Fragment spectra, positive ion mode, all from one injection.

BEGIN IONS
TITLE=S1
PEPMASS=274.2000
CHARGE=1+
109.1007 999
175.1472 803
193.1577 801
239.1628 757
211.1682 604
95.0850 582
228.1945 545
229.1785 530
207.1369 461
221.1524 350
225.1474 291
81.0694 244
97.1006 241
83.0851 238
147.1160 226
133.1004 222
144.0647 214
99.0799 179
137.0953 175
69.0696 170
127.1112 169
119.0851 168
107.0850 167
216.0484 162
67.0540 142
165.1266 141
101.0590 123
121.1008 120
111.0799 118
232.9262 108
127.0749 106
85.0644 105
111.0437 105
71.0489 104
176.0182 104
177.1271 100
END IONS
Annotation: The ion is C14H28NO4+. (p = 1.00). Retention 6.3 min.
Annotated peaks: 67.0540 C5H7+; 69.0696 C5H9+; 71.0489 C4H7O+; 81.0694 C6H9+; 83.0851 C6H11+; 85.0644 C5H9O+; 95.0850 C7H11+; 97.1006 C7H13+; 99.0799 C6H11O+; 101.0590 C5H9O2+; 107.0850 C8H11+; 109.1007 C8H13+; 111.0437 C6H7O2+; 111.0799 C7H11O+; 119.0851 C9H11+; 121.1008 C9H13+; 127.0749 C7H11O2+; 127.1112 C8H15O+; 133.1004 C10H13+; 137.0953 C9H13O+; 147.1160 C11H15+; 165.1266 C11H17O+; 175.1472 C13H19+ (loss of CH9NO4); 177.1271 C12H17O+ (loss of C2H11NO3); 193.1577 C13H21O+ (loss of CH7NO3); 207.1369 C13H19O2+ (loss of CH9NO2); 211.1682 C13H23O2+ (loss of CH5NO2); 221.1524 C14H21O2+ (loss of 2 H2O + NH3); 225.1474 C13H21O3+ (loss of CH7NO); 228.1945 C13H26NO2+ (loss of CH2O2); 229.1785 C13H25O3+ (loss of CH3NO); 239.1628 C14H23O3+ (loss of H2O + NH3)

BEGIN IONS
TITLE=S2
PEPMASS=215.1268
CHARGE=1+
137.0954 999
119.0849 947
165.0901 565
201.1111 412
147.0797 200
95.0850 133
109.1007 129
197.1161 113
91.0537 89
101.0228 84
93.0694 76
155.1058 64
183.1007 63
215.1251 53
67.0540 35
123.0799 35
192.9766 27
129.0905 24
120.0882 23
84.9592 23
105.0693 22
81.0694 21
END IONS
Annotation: The ion is C11H19O4+. (p = 1.00). Retention 6.3 min.
Annotated peaks: 91.0537 C7H7+; 93.0694 C7H9+; 95.0850 C7H11+; 101.0228 C4H5O3+; 109.1007 C8H13+; 119.0849 C9H11+ (loss of C2H8O4); 137.0954 C9H13O+ (loss of C2H6O3); 147.0797 C10H11O+ (loss of CH8O3); 155.1058 C9H15O2+ (loss of C2H4O2); 165.0901 C10H13O2+ (loss of CH6O2); 183.1007 C10H15O3+ (loss of CH4O); 197.1161 C11H17O3+ (loss of H2O); 201.1111 C10H17O4+ (loss of CH2); 215.1251 C11H19O4+ precursor

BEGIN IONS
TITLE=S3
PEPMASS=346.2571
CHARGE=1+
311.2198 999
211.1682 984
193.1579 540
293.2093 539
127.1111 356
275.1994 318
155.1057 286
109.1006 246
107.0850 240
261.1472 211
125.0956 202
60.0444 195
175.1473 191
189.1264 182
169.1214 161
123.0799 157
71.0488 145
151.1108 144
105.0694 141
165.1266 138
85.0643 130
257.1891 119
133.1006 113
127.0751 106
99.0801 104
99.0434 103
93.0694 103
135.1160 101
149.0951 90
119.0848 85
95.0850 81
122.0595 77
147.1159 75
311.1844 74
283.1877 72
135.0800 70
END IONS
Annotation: Ion C18H36NO5+, likely [M+NH4]+ of C18H32O5; structure open. (p = 0.90). Retention 6.3 min.
Annotated peaks: 71.0488 C4H7O+; 85.0643 C5H9O+; 93.0694 C7H9+; 95.0850 C7H11+; 99.0434 C5H7O2+; 99.0801 C6H11O+; 105.0694 C8H9+; 107.0850 C8H11+; 109.1006 C8H13+; 119.0848 C9H11+; 123.0799 C8H11O+; 125.0956 C8H13O+; 127.0751 C7H11O2+; 127.1111 C8H15O+; 133.1006 C10H13+; 135.0800 C9H11O+; 135.1160 C10H15+; 147.1159 C11H15+; 149.0951 C10H13O+; 151.1108 C10H15O+; 155.1057 C9H15O2+; 165.1266 C11H17O+; 169.1214 C10H17O2+; 175.1473 C13H19+; 189.1264 C13H17O+; 211.1682 C13H23O2+; 257.1891 C18H25O+ (loss of H11NO4); 275.1994 C18H27O2+ (loss of H9NO3); 293.2093 C18H29O3+ (loss of 2 H2O + NH3); 311.2198 C18H31O4+ (loss of H2O + NH3)

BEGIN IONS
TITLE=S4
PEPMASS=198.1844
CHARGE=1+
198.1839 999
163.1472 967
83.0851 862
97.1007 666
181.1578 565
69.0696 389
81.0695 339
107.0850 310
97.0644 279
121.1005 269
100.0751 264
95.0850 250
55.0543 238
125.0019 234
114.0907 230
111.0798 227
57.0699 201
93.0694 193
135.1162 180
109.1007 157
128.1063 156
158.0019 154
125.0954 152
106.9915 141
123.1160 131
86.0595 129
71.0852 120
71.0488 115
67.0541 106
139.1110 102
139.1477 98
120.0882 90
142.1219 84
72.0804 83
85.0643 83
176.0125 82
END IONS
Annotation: The ion is C12H24NO+. (p = 1.00). Retention 6.4 min.
Annotated peaks: 55.0543 C4H7+; 57.0699 C4H9+; 67.0541 C5H7+; 69.0696 C5H9+; 71.0488 C4H7O+; 71.0852 C5H11+; 72.0804 C4H10N+; 81.0695 C6H9+; 83.0851 C6H11+; 85.0643 C5H9O+; 86.0595 C4H8NO+; 93.0694 C7H9+; 95.0850 C7H11+; 97.0644 C6H9O+; 97.1007 C7H13+; 100.0751 C5H10NO+ (loss of C7H14); 107.0850 C8H11+ (loss of C4H13NO); 109.1007 C8H13+ (loss of C4H11NO); 111.0798 C7H11O+ (loss of C5H13N); 114.0907 C6H12NO+ (loss of C6H12); 121.1005 C9H13+ (loss of C3H11NO); 123.1160 C9H15+ (loss of C3H9NO); 125.0954 C8H13O+ (loss of C4H11N); 128.1063 C7H14NO+ (loss of C5H10); 135.1162 C10H15+ (loss of C2H9NO); 139.1110 C9H15O+ (loss of C3H9N); 139.1477 C10H19+ (loss of C2H5NO); 142.1219 C8H16NO+ (loss of C4H8); 163.1472 C12H19+ (loss of H2O + NH3); 181.1578 C12H21O+ (loss of NH3); 198.1839 C12H24NO+ precursor

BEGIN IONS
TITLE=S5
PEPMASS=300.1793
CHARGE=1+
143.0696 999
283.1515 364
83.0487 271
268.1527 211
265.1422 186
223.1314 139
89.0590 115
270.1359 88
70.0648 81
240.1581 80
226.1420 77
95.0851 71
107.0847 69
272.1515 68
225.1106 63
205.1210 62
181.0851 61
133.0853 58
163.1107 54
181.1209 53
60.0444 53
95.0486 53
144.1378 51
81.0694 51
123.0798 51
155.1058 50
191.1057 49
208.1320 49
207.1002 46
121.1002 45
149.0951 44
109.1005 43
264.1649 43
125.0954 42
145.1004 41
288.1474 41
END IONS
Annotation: The ion is C15H26NO5+. (p = 0.99). Retention 6.4 min.
Annotated peaks: 81.0694 C6H9+; 83.0487 C5H7O+; 89.0590 C4H9O2+; 95.0486 C6H7O+; 95.0851 C7H11+; 107.0847 C8H11+; 109.1005 C8H13+; 121.1002 C9H13+; 123.0798 C8H11O+; 125.0954 C8H13O+; 133.0853 C6H13O3+; 143.0696 C7H11O3+; 145.1004 C11H13+; 149.0951 C10H13O+; 155.1058 C9H15O2+; 163.1107 C11H15O+; 181.0851 C10H13O3+; 181.1209 C11H17O2+; 191.1057 C12H15O2+; 205.1210 C13H17O2+ (loss of C2H9NO3); 207.1002 C12H15O3+ (loss of C3H11NO2); 208.1320 C12H18NO2+ (loss of C3H8O3); 223.1314 C13H19O3+ (loss of C2H7NO2); 225.1106 C12H17O4+ (loss of C3H9NO); 226.1420 C12H20NO3+ (loss of C3H6O2); 240.1581 C13H22NO3+ (loss of C2H4O2); 265.1422 C15H21O4+ (loss of H2O + NH3); 268.1527 C14H22NO4+ (loss of CH4O); 283.1515 C15H23O5+ (loss of NH3)

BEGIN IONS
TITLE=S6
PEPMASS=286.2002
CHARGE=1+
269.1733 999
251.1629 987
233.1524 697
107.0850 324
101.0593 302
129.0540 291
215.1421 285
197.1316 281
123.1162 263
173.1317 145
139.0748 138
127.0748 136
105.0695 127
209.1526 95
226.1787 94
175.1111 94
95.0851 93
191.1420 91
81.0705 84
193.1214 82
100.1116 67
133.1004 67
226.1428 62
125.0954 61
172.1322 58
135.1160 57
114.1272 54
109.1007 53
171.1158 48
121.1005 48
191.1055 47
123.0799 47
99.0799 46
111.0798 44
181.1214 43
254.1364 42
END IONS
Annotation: The ion is C15H28NO4+. (p = 1.00). Retention 6.4 min.
Annotated peaks: 95.0851 C7H11+; 99.0799 C6H11O+; 101.0593 C5H9O2+; 105.0695 C8H9+; 107.0850 C8H11+; 109.1007 C8H13+; 111.0798 C7H11O+; 121.1005 C9H13+; 123.0799 C8H11O+; 123.1162 C9H15+; 125.0954 C8H13O+; 127.0748 C7H11O2+; 129.0540 C6H9O3+; 133.1004 C10H13+; 135.1160 C10H15+; 139.0748 C8H11O2+; 171.1158 C13H15+; 172.1322 C9H18NO2+; 173.1317 C13H17+; 175.1111 C12H15O+; 181.1214 C11H17O2+; 191.1055 C12H15O2+ (loss of C3H13NO2); 191.1420 C13H19O+ (loss of C2H9NO3); 193.1214 C12H17O2+ (loss of C3H11NO2); 197.1316 C15H17+ (loss of H11NO4); 209.1526 C13H21O2+ (loss of C2H7NO2); 215.1421 C15H19O+ (loss of H9NO3); 226.1428 C12H20NO3+ (loss of C3H8O); 226.1787 C13H24NO2+ (loss of C2H4O2); 233.1524 C15H21O2+ (loss of 2 H2O + NH3); 251.1629 C15H23O3+ (loss of H2O + NH3); 269.1733 C15H25O4+ (loss of NH3)

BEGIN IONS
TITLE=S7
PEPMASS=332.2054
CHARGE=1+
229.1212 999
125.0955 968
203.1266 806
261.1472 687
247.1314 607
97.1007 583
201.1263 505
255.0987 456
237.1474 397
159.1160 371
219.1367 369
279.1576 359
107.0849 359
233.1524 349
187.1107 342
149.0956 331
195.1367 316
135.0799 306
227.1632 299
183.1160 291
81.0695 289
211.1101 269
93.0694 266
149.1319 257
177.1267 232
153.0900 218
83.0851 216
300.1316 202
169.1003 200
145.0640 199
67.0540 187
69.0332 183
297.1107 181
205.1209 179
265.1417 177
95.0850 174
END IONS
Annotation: Ion C16H30NO6+, likely [M+NH4]+ of C16H26O6; structure open. (p = 0.94). Retention 6.4 min.
Annotated peaks: 67.0540 C5H7+; 69.0332 C4H5O+; 81.0695 C6H9+; 83.0851 C6H11+; 93.0694 C7H9+; 95.0850 C7H11+; 97.1007 C7H13+; 107.0849 C8H11+; 125.0955 C8H13O+; 135.0799 C9H11O+; 145.0640 C10H9O+; 149.0956 C10H13O+; 149.1319 C11H17+; 153.0900 C9H13O2+; 159.1160 C12H15+; 169.1003 C13H13+; 177.1267 C12H17O+; 183.1160 C14H15+; 187.1107 C13H15O+; 195.1367 C12H19O2+; 201.1263 C14H17O+; 203.1266 C10H19O4+; 205.1209 C13H17O2+; 219.1367 C14H19O2+; 227.1632 C13H23O3+; 229.1212 C15H17O2+; 233.1524 C15H21O2+ (loss of CH9NO4); 237.1474 C14H21O3+ (loss of C2H9NO3); 247.1314 C15H19O3+ (loss of CH11NO3); 261.1472 C16H21O3+ (loss of H9NO3); 265.1417 C15H21O4+ (loss of CH9NO2); 279.1576 C16H23O4+ (loss of 2 H2O + NH3)

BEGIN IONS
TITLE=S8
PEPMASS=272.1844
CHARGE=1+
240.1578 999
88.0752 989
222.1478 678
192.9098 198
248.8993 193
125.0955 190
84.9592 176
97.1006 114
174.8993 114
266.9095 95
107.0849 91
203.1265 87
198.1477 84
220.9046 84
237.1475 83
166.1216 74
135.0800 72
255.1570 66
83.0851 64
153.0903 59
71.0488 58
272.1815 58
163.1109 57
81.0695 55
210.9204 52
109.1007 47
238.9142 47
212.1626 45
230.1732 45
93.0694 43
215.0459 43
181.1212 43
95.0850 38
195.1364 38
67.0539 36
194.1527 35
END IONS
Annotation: The ion is C14H26NO4+. (p = 0.98). Retention 6.4 min.
Annotated peaks: 71.0488 C4H7O+; 81.0695 C6H9+; 83.0851 C6H11+; 88.0752 C4H10NO+; 93.0694 C7H9+; 97.1006 C7H13+; 107.0849 C8H11+; 109.1007 C8H13+; 125.0955 C8H13O+; 135.0800 C9H11O+; 153.0903 C9H13O2+; 163.1109 C11H15O+; 166.1216 C10H16NO+; 181.1212 C11H17O2+ (loss of C3H9NO2); 198.1477 C11H20NO2+ (loss of C3H6O2); 203.1265 C10H19O4+ (loss of C4H7N); 212.1626 C12H22NO2+ (loss of C2H4O2); 222.1478 C13H20NO2+ (loss of CH6O2); 230.1732 C12H24NO3+ (loss of C2H2O); 237.1475 C14H21O3+ (loss of H2O + NH3); 240.1578 C13H22NO3+ (loss of CH4O); 255.1570 C14H23O4+ (loss of NH3); 272.1815 C14H26NO4+ precursor

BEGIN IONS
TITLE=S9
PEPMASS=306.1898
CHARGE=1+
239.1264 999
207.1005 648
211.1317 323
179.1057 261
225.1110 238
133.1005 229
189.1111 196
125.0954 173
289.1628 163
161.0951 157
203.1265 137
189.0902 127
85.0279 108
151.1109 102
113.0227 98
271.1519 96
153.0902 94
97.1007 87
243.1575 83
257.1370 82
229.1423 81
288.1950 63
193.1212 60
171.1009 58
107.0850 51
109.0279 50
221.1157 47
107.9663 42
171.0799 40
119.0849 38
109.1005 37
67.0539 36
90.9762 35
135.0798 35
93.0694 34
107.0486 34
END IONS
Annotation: Ion C14H28NO6+, likely [M+NH4]+ of C14H24O6; structure open. (p = 1.00). Retention 6.5 min.
Annotated peaks: 85.0279 C4H5O2+; 97.1007 C7H13+; 107.0850 C8H11+; 109.0279 C6H5O2+; 113.0227 C5H5O3+; 125.0954 C8H13O+; 133.1005 C10H13+; 151.1109 C10H15O+; 153.0902 C9H13O2+; 161.0951 C11H13O+; 171.1009 C9H15O3+; 179.1057 C11H15O2+; 189.0902 C12H13O2+; 189.1111 C9H17O4+; 193.1212 C12H17O2+; 203.1265 C10H19O4+; 207.1005 C12H15O3+ (loss of C2H13NO3); 211.1317 C12H19O3+ (loss of C2H9NO3); 221.1157 C13H17O3+ (loss of CH11NO3); 225.1110 C12H17O4+ (loss of C2H11NO2); 229.1423 C12H21O4+ (loss of C2H7NO2); 239.1264 C13H19O4+ (loss of CH9NO2); 243.1575 C13H23O4+ (loss of CH5NO2); 257.1370 C13H21O5+ (loss of CH7NO); 271.1519 C14H23O5+ (loss of H2O + NH3); 289.1628 C14H25O6+ (loss of NH3)

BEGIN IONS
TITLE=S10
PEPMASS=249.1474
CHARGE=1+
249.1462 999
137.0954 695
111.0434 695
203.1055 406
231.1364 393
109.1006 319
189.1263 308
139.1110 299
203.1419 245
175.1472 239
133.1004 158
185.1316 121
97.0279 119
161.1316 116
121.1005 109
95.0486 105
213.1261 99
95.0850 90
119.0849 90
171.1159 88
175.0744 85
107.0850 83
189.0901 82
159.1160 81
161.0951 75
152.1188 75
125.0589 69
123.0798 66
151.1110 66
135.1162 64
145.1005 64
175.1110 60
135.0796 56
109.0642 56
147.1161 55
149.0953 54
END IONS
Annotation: The ion is C15H21O3+. (p = 1.00). Retention 6.5 min.
Annotated peaks: 95.0486 C6H7O+; 95.0850 C7H11+; 97.0279 C5H5O2+; 107.0850 C8H11+; 109.0642 C7H9O+; 109.1006 C8H13+; 111.0434 C6H7O2+; 119.0849 C9H11+; 121.1005 C9H13+; 123.0798 C8H11O+; 125.0589 C7H9O2+; 133.1004 C10H13+; 135.0796 C9H11O+; 135.1162 C10H15+; 137.0954 C9H13O+; 139.1110 C9H15O+; 145.1005 C11H13+; 147.1161 C11H15+; 149.0953 C10H13O+; 151.1110 C10H15O+ (loss of C5H6O2); 159.1160 C12H15+ (loss of C3H6O3); 161.0951 C11H13O+ (loss of C4H8O2); 161.1316 C12H17+ (loss of C3H4O3); 171.1159 C13H15+ (loss of C2H6O3); 175.0744 C11H11O2+ (loss of C4H10O); 175.1110 C12H15O+ (loss of C3H6O2); 175.1472 C13H19+ (loss of C2H2O3); 185.1316 C14H17+ (loss of CH2O2 + H2O); 189.0901 C12H13O2+ (loss of C3H8O); 189.1263 C13H17O+ (loss of C2H4O2); 203.1055 C13H15O2+ (loss of C2H6O); 203.1419 C14H19O+ (loss of CH2O2); 213.1261 C15H17O+ (loss of 2 H2O); 231.1364 C15H19O2+ (loss of H2O); 249.1462 C15H21O3+ precursor

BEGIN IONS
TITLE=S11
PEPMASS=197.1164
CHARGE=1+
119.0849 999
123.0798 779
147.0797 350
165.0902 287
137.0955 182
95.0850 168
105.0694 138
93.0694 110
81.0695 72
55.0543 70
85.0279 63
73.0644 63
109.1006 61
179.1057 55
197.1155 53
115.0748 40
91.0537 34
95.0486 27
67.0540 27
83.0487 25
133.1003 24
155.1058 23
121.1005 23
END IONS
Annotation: The ion is C11H17O3+. (p = 1.00). Retention 6.5 min.
Annotated peaks: 55.0543 C4H7+; 73.0644 C4H9O+; 81.0695 C6H9+; 85.0279 C4H5O2+; 93.0694 C7H9+; 95.0850 C7H11+; 105.0694 C8H9+ (loss of C3H8O3); 109.1006 C8H13+ (loss of C3H4O3); 115.0748 C6H11O2+ (loss of C5H6O); 119.0849 C9H11+ (loss of C2H6O3); 123.0798 C8H11O+ (loss of C3H6O2); 137.0955 C9H13O+ (loss of C2H4O2); 147.0797 C10H11O+ (loss of CH6O2); 165.0902 C10H13O2+ (loss of CH4O); 179.1057 C11H15O2+ (loss of H2O); 197.1155 C11H17O3+ precursor

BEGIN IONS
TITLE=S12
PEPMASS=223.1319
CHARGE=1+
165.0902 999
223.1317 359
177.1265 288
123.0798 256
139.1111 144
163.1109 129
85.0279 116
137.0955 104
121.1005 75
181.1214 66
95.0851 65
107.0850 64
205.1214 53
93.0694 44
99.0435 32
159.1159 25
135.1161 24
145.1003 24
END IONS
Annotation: The ion is C13H19O3+. (p = 1.00). Retention 6.5 min.
Annotated peaks: 85.0279 C4H5O2+; 93.0694 C7H9+; 95.0851 C7H11+; 107.0850 C8H11+; 121.1005 C9H13+; 123.0798 C8H11O+; 137.0955 C9H13O+ (loss of C4H6O2); 139.1111 C9H15O+ (loss of C4H4O2); 163.1109 C11H15O+ (loss of C2H4O2); 165.0902 C10H13O2+ (loss of C3H6O); 177.1265 C12H17O+ (loss of CH2O2); 181.1214 C11H17O2+ (loss of C2H2O); 205.1214 C13H17O2+ (loss of H2O); 223.1317 C13H19O3+ precursor

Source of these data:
Listed for the study as a whole: environmental samples, Synechococcus
MS platform: Q Exactive Plus
Preparation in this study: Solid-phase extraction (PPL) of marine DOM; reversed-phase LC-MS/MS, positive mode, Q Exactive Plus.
Method: positive mode MS2, Q Exactive Plus
Material: algal extract
Data set: DOM Inter-Laboratory-LCMS-2021-Lab030
Tags: DOM, Interlab study
